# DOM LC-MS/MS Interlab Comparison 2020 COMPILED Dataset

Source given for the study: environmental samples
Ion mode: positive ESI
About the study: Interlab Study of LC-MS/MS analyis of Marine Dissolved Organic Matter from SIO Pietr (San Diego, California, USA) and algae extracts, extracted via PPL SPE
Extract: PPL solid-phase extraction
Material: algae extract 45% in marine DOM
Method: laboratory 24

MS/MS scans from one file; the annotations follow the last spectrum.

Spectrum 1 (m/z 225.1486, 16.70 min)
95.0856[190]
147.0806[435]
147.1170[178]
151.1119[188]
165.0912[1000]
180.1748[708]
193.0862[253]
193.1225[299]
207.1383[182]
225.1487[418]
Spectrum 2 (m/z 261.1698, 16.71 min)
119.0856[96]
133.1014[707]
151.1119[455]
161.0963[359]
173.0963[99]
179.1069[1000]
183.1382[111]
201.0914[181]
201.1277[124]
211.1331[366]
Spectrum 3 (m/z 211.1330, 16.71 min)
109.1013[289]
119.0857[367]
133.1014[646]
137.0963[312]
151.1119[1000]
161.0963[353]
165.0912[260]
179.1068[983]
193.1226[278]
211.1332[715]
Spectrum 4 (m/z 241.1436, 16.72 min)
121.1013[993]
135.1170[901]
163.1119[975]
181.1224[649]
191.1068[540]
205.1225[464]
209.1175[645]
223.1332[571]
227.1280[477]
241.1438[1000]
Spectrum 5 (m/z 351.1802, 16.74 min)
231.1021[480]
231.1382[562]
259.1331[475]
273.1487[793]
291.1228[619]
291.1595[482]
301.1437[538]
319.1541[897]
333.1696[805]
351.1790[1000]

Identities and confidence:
1 (225.1486): Ion formula C13H21O3+; adduct and structure open.
Annotated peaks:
225.1487 C13H21O3+ precursor
207.1383 C13H19O2+ loss of H2O
193.1225 C12H17O2+ loss of CH4O
165.0912 C10H13O2+ loss of C3H8O
151.1119 C10H15O+ loss of C3H6O2
147.1170 C11H15+ loss of C2H6O3
147.0806 C10H11O+ loss of C3H10O2
95.0856 C7H11+
2 (261.1698): Likely formula C13H24O5 ([M+H]+, ion C13H25O5+). Confidence 0.98.
Annotated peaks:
211.1331 C12H19O3+ loss of CH6O2
183.1382 C11H19O2+ loss of C2H6O3
179.1069 C11H15O2+ loss of C2H10O3
173.0963 C12H13O+ loss of CH12O4
161.0963 C11H13O+
151.1119 C10H15O+
133.1014 C10H13+
119.0856 C9H11+
3 (211.1330): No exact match. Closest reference: Methyl jasmonate, CCC=CCC1C(=O)CCC1CC(=O)OC ([M+H]+ 225.1485), shifted by -14.0157 (-CH2). Formula C12H18O3, [M+H]+. Most simply one CH2 fewer (demethylated form or lower homolog), position undetermined. The formula is firmer than the structure. May be an in-source fragment of 2.
Annotated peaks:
211.1332 C12H19O3+ precursor
193.1226 C12H17O2+ loss of H2O
179.1068 C11H15O2+ loss of CH4O
165.0912 C10H13O2+ loss of C2H6O
161.0963 C11H13O+ loss of CH6O2
151.1119 C10H15O+ loss of C2H4O2
137.0963 C9H13O+ loss of C3H6O2
133.1014 C10H13+ loss of C2H6O3
119.0857 C9H11+ loss of C3H8O3
109.1013 C8H13+
4 (241.1436): Likely formula C13H20O4 ([M+H]+, ion C13H21O4+). Confidence 0.91.
Annotated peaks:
241.1438 C13H21O4+ precursor
227.1280 C12H19O4+ loss of CH2
223.1332 C13H19O3+ loss of H2O
209.1175 C12H17O3+ loss of CH4O
205.1225 C13H17O2+ loss of 2 H2O
191.1068 C12H15O2+ loss of CH6O2
181.1224 C11H17O2+ loss of C2H4O2
163.1119 C11H15O+ loss of C2H6O3
135.1170 C10H15+
121.1013 C9H13+
5 (351.1802): Likely formula C19H26O6 ([M+H]+, ion C19H27O6+). Confidence 0.88.
Annotated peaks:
351.1790 C19H27O6+ precursor
333.1696 C19H25O5+ loss of H2O
319.1541 C18H23O5+ loss of CH4O
301.1437 C18H21O4+ loss of CH6O2
291.1595 C17H23O4+ loss of C2H4O2
291.1228 C16H19O5+ loss of C3H8O
273.1487 C17H21O3+ loss of C2H6O3
259.1331 C16H19O3+ loss of C3H8O3
231.1382 C15H19O2+
231.1021 C14H15O3+
